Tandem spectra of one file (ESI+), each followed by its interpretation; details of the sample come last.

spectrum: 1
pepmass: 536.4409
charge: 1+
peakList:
  536.4407: 100  # C31H58N3O4+ (precursor)
  519.4159: 13  # C31H55N2O4+ (NH3 lost)
  518.4286: 10  # C31H56N3O3+ (H2O lost)
  520.4165: 4
  501.4147: 3
  500.4175: 3  # C31H54N3O2+ (2 H2O lost)
  448.3434: 3  # C27H46NO4+ (C4H12N2 lost)
  412.3217: 2
  394.3045: 2  # C22H40N3O3+
  483.3915: 2  # C31H51N2O2+ (2 H2O + NH3 lost)
Call: Ion C31H58N3O4+, likely [M+H]+ of C31H57N3O4; structure open. Likely class: Steroids and steroid derivatives. Observed at 273 s.
Structure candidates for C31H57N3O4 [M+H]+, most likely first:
CC(CCC(=O)NCCCNCCCCN)C1CCC2C3C(O)C(O)C4CC(O)CCC4(C)C3CCC12C (in silico), p=0.11
Spermidine-CA, CC(CCC(=O)NCCCNCCCCN)C1CCC2C3C(O)CC4CC(O)CCC4(C)C3CC(O)C12C (in silico), p=0.03
something else, p=0.86

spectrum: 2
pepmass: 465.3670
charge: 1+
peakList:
  448.3405: 100  # C27H46NO4+ (NH3 lost)
  156.0770: 64
  465.3675: 37  # C27H49N2O4+ (precursor)
  449.3446: 32
  110.0710: 32
  412.3217: 17  # C27H42NO2+ (2 H2O + NH3 lost)
  344.1746: 17
  430.3312: 12  # C27H44NO3+ (H2O + NH3 lost)
  150.0594: 8
  133.0324: 7
Call: Tentative composition C27H49N2O4+. Observed at 266 s.

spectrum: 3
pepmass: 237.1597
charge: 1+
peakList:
  121.0649: 100  # C8H9O+
  149.0605: 59  # C9H9O2+ (C4H12N2 lost)
  234.9499: 29
  220.1320: 26  # C13H18NO2+ (NH3 lost)
  107.0500: 23  # C7H7O+
  122.0668: 16
  72.0815: 15  # C4H10N+
  198.9300: 13
  148.1125: 13  # C10H14N+ (C3H7NO2 lost)
  192.0860: 10
Call: Ion C13H21N2O2+, likely [M+H]+ of C13H20N2O2; structure open. Likely class: Benzene and substituted derivatives. Observed at 181 s.
Structure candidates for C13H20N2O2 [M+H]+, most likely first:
NCCCCNC(=O)CCc1cccc(O)c1 (in silico), p=0.17
N-(4-aminobutyl)-3-(2-hydroxyphenyl)propanamide, NCCCCNC(=O)CCc1ccccc1O, p=0.05
something else, p=0.78

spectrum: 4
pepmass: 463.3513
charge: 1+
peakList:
  446.3282: 100  # C27H44NO4+ (NH3 lost)
  463.3530: 97  # C27H47N2O4+ (precursor)
  428.3144: 83  # C27H42NO3+ (H2O + NH3 lost)
  429.3217: 35
  445.3392: 33  # C27H45N2O3+ (H2O lost)
  447.3260: 32  # C26H43N2O4+ (CH4 lost)
  410.3049: 32  # C27H40NO2+ (2 H2O + NH3 lost)
  448.3397: 27
  427.3329: 18  # C27H43N2O2+ (2 H2O lost)
  411.3071: 16
Call: Composition C27H47N2O4+; not identified further. Likely class: Steroids and steroid derivatives. Observed at 274 s.
Structure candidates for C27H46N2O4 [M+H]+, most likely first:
CC(CCC(=O)NCCCN)C1CCC2C3C(=O)CC4CC(O)CCC4(C)C3CC(O)C12C (in silico), p=0.13
CC(CCC(=O)NCCCN)C1CCC2C3C(=O)C(O)C4CC(O)CCC4(C)C3CCC12C (in silico), p=0.03
something else, p=0.84

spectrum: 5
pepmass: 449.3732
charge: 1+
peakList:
  110.0709: 100
  432.3480: 83  # C27H46NO3+ (NH3 lost)
  414.3369: 72  # C27H44NO2+ (H2O + NH3 lost)
  156.0773: 72
  406.3018: 45
  447.2710: 41
  136.0618: 26
  431.3640: 23  # C27H47N2O2+ (H2O lost)
  415.3404: 21
  433.3544: 20
Call: Tentative composition C27H49N2O3+. Observed at 289 s.

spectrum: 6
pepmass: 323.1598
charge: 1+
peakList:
  164.0702: 100  # C9H10NO2+
  136.0750: 37  # C8H10NO+
  124.0766: 22  # C7H10NO+
  239.0588: 18
  182.0794: 16  # C9H12NO3+
  257.0714: 14
  299.0783: 11
  221.0510: 11
  165.0730: 10
  110.0727: 6
Call: Composition C16H23N2O5+; not identified further. Observed at 230 s.

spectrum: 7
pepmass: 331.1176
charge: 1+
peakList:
  149.0601: 100  # C9H9O2+
  161.0600: 34  # C10H9O2+
  123.0441: 33  # C7H7O2+
  295.0958: 14  # C18H15O4+ (2 H2O lost)
  150.0631: 11
  121.0632: 9  # C8H9O+
  165.0533: 7  # C9H9O3+
  280.0709: 7
  249.0902: 4
  267.1026: 4
Call: Ion C18H19O6+, likely [M+H]+ of C18H18O6; structure open. Likely class: Furanoid lignans. Observed at 235 s.
Structure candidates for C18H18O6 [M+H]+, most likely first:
3,4-bis[(3,4-dihydroxyphenyl)methyl]oxolan-2-one, O=C1OCC(Cc2ccc(O)c(O)c2)C1Cc1ccc(O)c(O)c1, p=0.13
O=C1OCC(Cc2cc(O)cc(O)c2)C1Cc1cc(O)cc(O)c1 (in silico), p=0.06
something else, p=0.81

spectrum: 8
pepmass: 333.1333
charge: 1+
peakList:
  149.0601: 100  # C9H9O2+
  123.0444: 63  # C7H7O2+
  145.0660: 32  # C10H9O+
  279.1029: 30  # C18H15O3+ (3 H2O lost)
  179.0703: 29  # C10H11O3+
  187.0748: 28  # C12H11O2+
  255.0997: 24  # C16H15O3+ (C2H6O3 lost)
  297.1124: 22  # C18H17O4+ (2 H2O lost)
  161.0607: 17  # C10H9O2+
  205.0841: 12  # C12H13O3+
Call: Composition C18H21O6+; not identified further. Observed at 219 s.

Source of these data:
Sample origin: Mus musculus
Mass spectrometer: maXis
Preparation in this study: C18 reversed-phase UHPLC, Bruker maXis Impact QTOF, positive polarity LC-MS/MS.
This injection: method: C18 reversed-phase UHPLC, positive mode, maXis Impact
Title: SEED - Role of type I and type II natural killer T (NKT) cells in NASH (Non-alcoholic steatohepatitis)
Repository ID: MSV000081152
